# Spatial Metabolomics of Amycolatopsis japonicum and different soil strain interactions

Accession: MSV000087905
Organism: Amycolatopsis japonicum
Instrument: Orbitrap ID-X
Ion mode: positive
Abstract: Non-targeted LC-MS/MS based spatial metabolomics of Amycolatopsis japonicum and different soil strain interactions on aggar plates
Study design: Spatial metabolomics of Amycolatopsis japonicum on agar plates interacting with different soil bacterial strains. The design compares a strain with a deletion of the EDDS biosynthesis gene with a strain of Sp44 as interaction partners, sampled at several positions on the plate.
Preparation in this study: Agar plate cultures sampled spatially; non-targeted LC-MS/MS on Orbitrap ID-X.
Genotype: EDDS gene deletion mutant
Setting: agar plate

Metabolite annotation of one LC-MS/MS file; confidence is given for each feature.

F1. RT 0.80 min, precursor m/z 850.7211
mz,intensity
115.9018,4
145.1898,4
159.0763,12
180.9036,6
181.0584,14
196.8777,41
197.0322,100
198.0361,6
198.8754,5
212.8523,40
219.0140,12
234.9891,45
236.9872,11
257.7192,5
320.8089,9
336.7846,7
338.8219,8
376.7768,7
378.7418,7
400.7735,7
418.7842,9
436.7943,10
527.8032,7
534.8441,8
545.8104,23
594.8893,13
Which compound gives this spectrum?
Unknown.

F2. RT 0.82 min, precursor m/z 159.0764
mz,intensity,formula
56.0493,7,C3H6N+
60.0441,12,C2H6NO+
72.0441,42,C3H6NO+
82.0285,3,
83.0601,100,C4H7N2+
84.0441,39,C4H6NO+
95.0602,11,C5H7N2+
96.0442,11,C5H6NO+
113.0707,78,C5H9N2O+
117.0658,4,C4H9N2O2+
159.0764,45,C6H11N2O3+ precursor
Annotation?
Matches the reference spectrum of 5-hydroxyectoine. Formula C6H10N2O3, ion [M+H]+, structure CC1=NC(C(=O)O)C(O)CN1. Isomers are not excluded.

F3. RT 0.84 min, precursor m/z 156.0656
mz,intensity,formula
55.0542,4,C4H7+
56.0494,7,C3H6N+
82.0650,100,C5H8N+
83.0602,7,
84.0443,75,C4H6NO+
93.0446,4,
110.0601,17,C6H8NO+
110.0712,24,
128.0706,7,C6H10NO2+
156.0655,22,C7H10NO3+ precursor
Annotation?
The ion is C7H10NO3+. (p = 0.99)

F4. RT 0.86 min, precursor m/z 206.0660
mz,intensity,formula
55.0541,16,C4H7+
56.0493,31,C3H6N+
57.0333,29,C3H5O+
58.0650,60,C3H8N+
59.0728,28,
60.0442,80,C2H6NO+
60.0806,100,C3H10N+
68.0492,60,C4H6N+
69.0333,43,C4H5O+
72.0805,18,C4H10N+
80.0492,21,C5H6N+
83.0489,32,C5H7O+
84.0442,64,C4H6NO+
85.0282,27,C4H5O2+
96.0442,37,C5H6NO+
99.0439,20,C5H7O2+
100.0755,30,C5H10NO+
101.0232,45,C4H5O3+
102.0912,17,
111.0439,15,C6H7O2+
114.0549,56,C5H8NO2+
117.0545,18,C5H9O3+
118.0862,57,C5H12NO2+
142.0499,32,C6H8NO3+
146.0812,45,
160.0427,16,
164.0919,16,
188.0918,34,
What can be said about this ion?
C7H12NO6+; most likely C7H11NO6 as [M+H]+. No structure assigned. (p = 0.84).
Possible structures for C7H11NO6 [M+H]+ (probability): Succinylserine, O=C(O)CCC(=O)NC(CO)C(=O)O: 21% | O=C(O)C1CC(O)C(O)C(C(=O)O)N1 (in silico): 3% | something else: 76%

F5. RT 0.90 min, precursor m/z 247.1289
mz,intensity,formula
55.0540,6,C4H7+
56.0492,6,C3H6N+
58.0649,73,C3H8N+
72.0804,56,C4H10N+
76.0753,49,C3H10NO+
84.0440,100,C4H6NO+
84.0804,7,C5H10N+
86.0960,55,C5H12N+
96.0804,9,C6H10N+
102.0546,6,C4H8NO2+
118.0860,9,C5H12NO2+
124.0755,18,C7H10NO+
130.0496,70,C5H8NO3+
141.1020,7,C7H13N2O+
142.0860,96,C7H12NO2+
183.1128,12,C9H15N2O2+
187.1077,9,C8H15N2O3+
188.0918,5,C8H14NO4+
205.1183,3,
229.1184,4,
What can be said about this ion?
C10H19N2O5+; most likely C10H18N2O5 as [M+H]+. No structure assigned. (p = 1.00)

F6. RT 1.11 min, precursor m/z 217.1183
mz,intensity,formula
56.0492,19,C3H6N+
70.0648,100,C4H8N+
74.0597,70,C3H8NO+
84.0441,3,
84.0804,5,C5H10N+
95.0601,3,
112.0754,6,C6H10NO+
115.0863,4,C5H11N2O+
116.0703,99,C5H10NO2+
158.0809,5,C7H12NO3+
What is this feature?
C9H17N2O4+; most likely C9H16N2O4 as [M+H]+. No structure assigned. (p = 0.95).
Possible structures for C9H16N2O4 [M+H]+ (probability): 2,5-Bis(acetylamino)pentanoic acid, CC(=O)NCCCC(NC(C)=O)C(=O)O: 26% | 5-amino-2-(diacetylamino)pentanoic acid, CC(=O)N(C(C)=O)C(CCCN)C(=O)O: 4% | something else: 70%

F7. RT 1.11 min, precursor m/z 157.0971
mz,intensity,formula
56.0492,100,C3H6N+
60.0441,5,C2H6NO+
68.0492,12,C4H6N+
70.0648,15,C4H8N+
72.0805,7,C4H10N+
82.0648,46,C5H8N+
83.0682,4,
84.0441,4,
84.0805,4,C5H10N+
97.0758,15,C5H9N2+
98.0598,3,
101.0707,6,C4H9N2O+
111.0914,67,C6H11N2+
114.0548,9,C5H8NO2+
114.1106,4,
115.0864,6,C5H11N2O+
157.0971,25,C7H13N2O2+ precursor
Identity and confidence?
C7H13N2O2+; most likely C7H12N2O2 as [M+H]+. No structure assigned. (p = 0.97)

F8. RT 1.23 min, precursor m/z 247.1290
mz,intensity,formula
56.0492,5,C3H6N+
58.0649,80,C3H8N+
72.0804,32,C4H10N+
76.0753,52,C3H10NO+
84.0440,99,C4H6NO+
86.0960,21,C5H12N+
96.0805,9,C6H10N+
102.0546,5,C4H8NO2+
118.0859,9,C5H12NO2+
123.0913,3,
124.0754,19,C7H10NO+
130.0495,75,C5H8NO3+
141.1021,6,C7H13N2O+
142.0860,100,C7H12NO2+
183.1128,11,C9H15N2O2+
187.1076,11,C8H15N2O3+
188.0915,5,C8H14NO4+
229.1185,3,
Annotation?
C10H19N2O5+; most likely C10H18N2O5 as [M+H]+. No structure assigned. (p = 1.00)

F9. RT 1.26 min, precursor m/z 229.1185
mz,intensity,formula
55.0540,9,C4H7+
56.0493,3,
58.0649,6,C3H8N+
72.0804,100,C4H10N+
84.0441,87,C4H6NO+
118.0860,14,C5H12NO2+
138.0913,5,C8H12NO+
183.1129,11,C9H15N2O2+
What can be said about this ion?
The ion is C10H17N2O4+. (p = 1.00).
Possible structures for C10H16N2O4 [M+H]+ (probability): Pyroglutamylvaline, CC(C)C(NC(=O)C1CCC(=O)N1)C(=O)O: 29% | 3-(3,6-dioxo-5-propan-2-ylpiperazin-2-yl)propanoic acid, CC(C)C1NC(=O)C(CCC(=O)O)NC1=O: 7% | something else: 64%

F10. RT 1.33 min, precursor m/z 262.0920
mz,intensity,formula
55.0176,12,C3H3O+
56.0493,4,
70.0648,7,C4H8N+
73.0281,6,C3H5O2+
84.0441,6,C4H6NO+
85.0475,3,
86.0961,24,C5H12N+
87.0995,18,
98.0598,100,C5H8NO+
101.0231,21,C4H5O3+
116.0704,25,C5H10NO2+
130.0497,6,C5H8NO3+
131.0531,5,
138.0549,20,C7H8NO2+
144.0654,57,C6H10NO3+
152.0706,6,C8H10NO2+
162.0761,4,
180.0657,10,C9H10NO3+
Annotation?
The ion is C10H16NO7+. (p = 1.00)

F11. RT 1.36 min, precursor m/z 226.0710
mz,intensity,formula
55.0176,22,C3H3O+
55.0540,6,C4H7+
56.0494,11,C3H6N+
67.0539,7,C5H7+
70.0649,50,C4H8N+
80.0494,10,C5H6N+
82.0285,12,C4H4NO+
82.0651,11,C5H8N+
84.0441,25,C4H6NO+
84.0809,10,
85.0282,10,C4H5O2+
87.0438,7,C4H7O2+
96.0440,17,C5H6NO+
96.0806,9,C6H10N+
98.0598,42,C5H8NO+
98.0710,9,
106.0648,10,C7H8N+
110.0597,13,C6H8NO+
124.0756,28,C7H10NO+
134.0597,11,C8H8NO+
134.0970,8,
138.0549,81,C7H8NO2+
151.0503,32,
152.0705,100,C8H10NO2+
162.0550,8,C9H8NO2+
180.0658,31,C9H10NO3+
190.0489,7,C10H8NO3+
198.0764,14,C9H12NO4+
Which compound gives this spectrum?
The ion is C10H12NO5+. (p = 1.00).
Possible structures (probability): 2-(2,5-dioxopyrrolidin-1-yl)hexanedioic acid, O=C(O)CCCC(C(=O)O)N1C(=O)CCC1=O as [M+H-H2O]+: 8% | 2-(3-carboxypropanoylamino)hexanedioic acid, O=C(O)CCCC(NC(=O)CCC(=O)O)C(=O)O as [M+H-2H2O]+: 7% | something else: 85%

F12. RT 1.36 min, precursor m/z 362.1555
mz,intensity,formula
84.0441,100,C4H6NO+
84.0805,5,C5H10N+
86.0961,45,C5H12N+
88.0390,5,C3H6NO2+
100.0757,5,C5H10NO+
102.0548,9,C4H8NO2+
104.0703,31,C4H10NO2+
120.0655,5,C4H10NO3+
123.0912,7,C7H11N2+
124.0756,7,C7H10NO+
130.0497,45,C5H8NO3+
134.0447,4,
142.0862,25,C7H12NO2+
148.0603,20,C5H10NO4+
157.1335,3,
169.0973,11,C8H13N2O2+
170.0813,46,C8H12NO3+
183.1129,9,C9H15N2O2+
195.0763,5,C9H11N2O3+
201.1237,6,C9H17N2O3+
213.0873,4,
229.1185,4,
241.0825,19,C10H13N2O5+
249.0720,5,C8H13N2O7+
259.0929,14,C10H15N2O6+
344.1462,9,C14H22N3O7+
What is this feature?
C14H24N3O8+; most likely C14H23N3O8 as [M+H]+. No structure assigned. (p = 0.97)

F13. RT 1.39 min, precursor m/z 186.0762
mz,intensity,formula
56.0494,4,C3H6N+
68.0492,13,C4H6N+
70.0649,5,C4H8N+
84.0442,6,C4H6NO+
84.0806,9,C5H10N+
94.0650,7,C6H8N+
112.0755,100,C6H10NO+
140.0706,70,C7H10NO2+
Annotation?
C8H12NO4+; most likely C8H11NO4 as [M+H]+. No structure assigned. (p = 0.88).
Possible structures for C8H11NO4 [M+H]+ (probability): CC(=O)CN1C(=O)CCC1C(=O)O (in silico): 9% | 1-(2-oxopropanoyl)pyrrolidine-2-carboxylic acid, CC(=O)C(=O)N1CCCC1C(=O)O: 5% | something else: 86%

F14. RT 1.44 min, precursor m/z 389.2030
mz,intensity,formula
70.0647,6,C4H8N+
84.0441,8,C4H6NO+
84.0805,100,C5H10N+
86.0961,5,C5H12N+
90.0549,4,
101.1074,3,
102.0548,3,
126.0910,67,C7H12NO+
128.0704,9,C6H10NO2+
129.1020,43,C6H13N2O+
130.0862,4,C6H12NO2+
134.0962,5,C9H12N+
155.0814,6,C7H11N2O2+
156.0652,27,C7H10NO3+
189.1232,18,C8H17N2O3+
240.1344,11,C11H18N3O3+
258.1446,9,C11H20N3O4+
282.1443,4,C13H20N3O4+
300.1558,20,C13H22N3O5+
371.1928,7,C16H27N4O6+
Best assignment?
C16H29N4O7+; most likely C16H28N4O7 as [M+H]+. No structure assigned. (p = 0.99)

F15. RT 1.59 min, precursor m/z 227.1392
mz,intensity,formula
55.0177,6,C3H3O+
56.0493,5,C3H6N+
68.0491,27,C4H6N+
70.0648,25,C4H8N+
72.0440,4,C3H6NO+
81.0445,4,C4H5N2+
82.0647,5,C5H8N+
84.0441,8,C4H6NO+
84.0805,8,C5H10N+
86.0597,38,C4H8NO+
86.0960,56,C5H12N+
97.0757,25,C5H9N2+
98.0596,4,C5H8NO+
110.0835,5,
111.0914,14,C6H11N2+
114.0548,16,C5H8NO2+
114.0908,5,C6H12NO+
116.0701,6,C5H10NO2+
123.0918,6,C7H11N2+
137.1071,26,C8H13N2+
138.0548,5,C7H8NO2+
139.0578,11,
141.1020,22,C7H13N2O+
153.1385,5,C9H17N2+
155.1175,9,C8H15N2O+
181.1335,19,C10H17N2O+
183.1128,20,C9H15N2O2+
227.1391,100,C11H19N2O3+ precursor
Best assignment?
C11H19N2O3+; most likely C11H18N2O3 as [M+H]+. No structure assigned. (p = 0.84).
Possible structures for C11H18N2O3 [M+H]+ (probability): CC(C)CC1NC(=O)C2C(O)CCN2C1=O: 22% | cyclo(L-Leu-L-4-Hyp), CC(C)CC1NC(=O)C2CC(O)CN2C1=O: 7% | CC(C)CC1N=C(O)C2CCC(O)N2C1=O: 7% | something else: 64%

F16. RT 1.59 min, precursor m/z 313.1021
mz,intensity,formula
70.0648,12,C4H8N+
74.0233,4,C2H4NO2+
84.0441,25,C4H6NO+
96.0441,3,
97.0756,3,
98.0598,4,
110.0597,13,C6H8NO+
114.0548,9,C5H8NO2+
126.0547,6,C6H8NO2+
138.0548,100,C7H8NO2+
156.0637,22,
172.0604,4,C7H10NO4+
180.0268,5,
183.1129,7,C9H15N2O2+
184.0605,55,C8H10NO4+
198.0372,11,
267.0981,8,C12H15N2O5+
313.1016,3,C13H17N2O7+ precursor
Annotation?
The ion is C13H17N2O7+. (p = 0.99)

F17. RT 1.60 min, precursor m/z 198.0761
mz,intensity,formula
53.0385,3,
55.0177,17,C3H3O+
56.0493,37,C3H6N+
67.0540,9,C5H7+
68.0491,4,C4H6N+
70.0649,27,C4H8N+
71.0492,3,
72.9370,3,
79.0541,4,C6H7+
81.0695,6,C6H9+
82.0649,10,C5H8N+
84.0442,4,
95.0605,4,
96.0442,9,C5H6NO+
96.0806,3,
98.0599,18,C5H8NO+
106.0652,4,
108.0807,4,C7H10N+
110.0599,16,C6H8NO+
121.0508,5,
124.0755,5,C7H10NO+
138.0550,100,C7H8NO2+
139.0752,3,
152.0707,27,C8H10NO2+
174.9690,3,
180.0657,5,C9H10NO3+
Best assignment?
The ion is C9H12NO4+. (p = 0.99)

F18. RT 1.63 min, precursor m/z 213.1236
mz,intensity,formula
55.0541,16,C4H7+
70.0649,57,C4H8N+
72.0805,100,C4H10N+
84.0806,6,C5H10N+
116.0705,77,C5H10NO2+
What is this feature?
The ion is C10H17N2O3+. (p = 1.00)

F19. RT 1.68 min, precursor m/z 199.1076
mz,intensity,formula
53.0385,3,
55.0176,9,C3H3O+
55.0541,15,C4H7+
61.0282,12,C2H5O2+
68.0492,5,C4H6N+
70.0649,12,C4H8N+
72.0441,4,
72.0805,63,C4H10N+
74.0962,24,C4H12N+
80.0493,11,C5H6N+
84.0805,5,C5H10N+
94.0648,6,C6H8N+
100.0757,5,C5H10NO+
108.0681,11,C6H8N2+•
109.0759,44,C6H9N2+
111.0553,3,
118.0652,4,
121.0760,100,C7H9N2+
125.0709,31,C6H9N2O+
133.0760,22,C8H9N2+
134.0838,3,
135.0917,77,C8H11N2+
137.0709,10,C7H9N2O+
145.0760,14,C9H9N2+
151.0864,7,C8H11N2O+
163.0867,62,C9H11N2O+
181.0974,26,C9H13N2O2+
199.1081,11,C9H15N2O3+ precursor
Identity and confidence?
C9H15N2O3+; most likely C9H14N2O3 as [M+H]+. No structure assigned. (p = 0.96).
Possible structures for C9H14N2O3 [M+H]+ (probability): 4-(6-methylpyrazin-2-yl)butane-1,2,3-triol, Cc1cncc(CC(O)C(O)CO)n1: 16% | 2-Methyl-3-(2',3',4'-trihydroxybutyl)pyrazine, Cc1nccnc1CC(O)C(O)CO: 13% | something else: 71%

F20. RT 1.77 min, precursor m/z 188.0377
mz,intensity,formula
53.0386,9,C4H5+
55.0543,2,C4H7+
57.9872,1,
58.9951,1,C2H3S+
65.0386,4,C5H5+
68.0496,1,
69.9872,4,
70.9950,7,C3H3S+
75.0264,2,C3H7S+
78.0339,1,
80.0495,4,C5H6N+
82.9951,2,C4H3S+
83.0491,1,C5H7O+
85.0107,24,C4H5S+
87.0263,2,C4H7S+
91.0417,1,
97.0108,2,C5H5S+
100.0759,2,C5H10NO+
102.0373,1,C4H8NS+
103.0213,4,C4H7OS+
112.0217,17,C5H6NS+
113.0295,2,
115.0214,1,C5H7OS+
140.0167,3,C6H6NOS+
157.0195,3,C6H7NO2S+•
158.0272,6,C6H8NO2S+
170.0275,23,C7H8NO2S+
188.0379,100,C7H10NO3S+ precursor
Annotation?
C7H10NO3S+; most likely C7H9NO3S as [M+H]+. No structure assigned. (p = 0.99).
Possible structures for C7H9NO3S [M+H]+ (probability): 5-(2-hydroxyethyl)-4-methyl-1,3-thiazole-2-carboxylic acid, Cc1nc(C(=O)O)sc1CCO: 20% | something else: 80%

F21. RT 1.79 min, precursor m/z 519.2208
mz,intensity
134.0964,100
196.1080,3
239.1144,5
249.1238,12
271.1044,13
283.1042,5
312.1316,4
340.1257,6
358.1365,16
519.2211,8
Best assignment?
Not annotated.

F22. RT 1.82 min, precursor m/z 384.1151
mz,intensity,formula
136.0618,11,C5H6N5+ protonated adenine
162.0774,16,C7H8N5+
188.0567,7,C8H6N5O+
192.0515,7,C7H6N5O2+
206.0673,5,C8H8N5O2+
234.0623,10,C9H8N5O3+
252.0726,100,C9H10N5O4+ (*n1cnc2c(NC(CC(=O)O)C(=O)O)ncnc21)
Best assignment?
Neutral formula C14H17N5O8 ([M+H]+); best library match S-N6-succinyladenosine, SMILES O=C(O)CC(Nc1ncnc2c1ncn2C1OC(CO)C(O)C1O)C(=O)O.
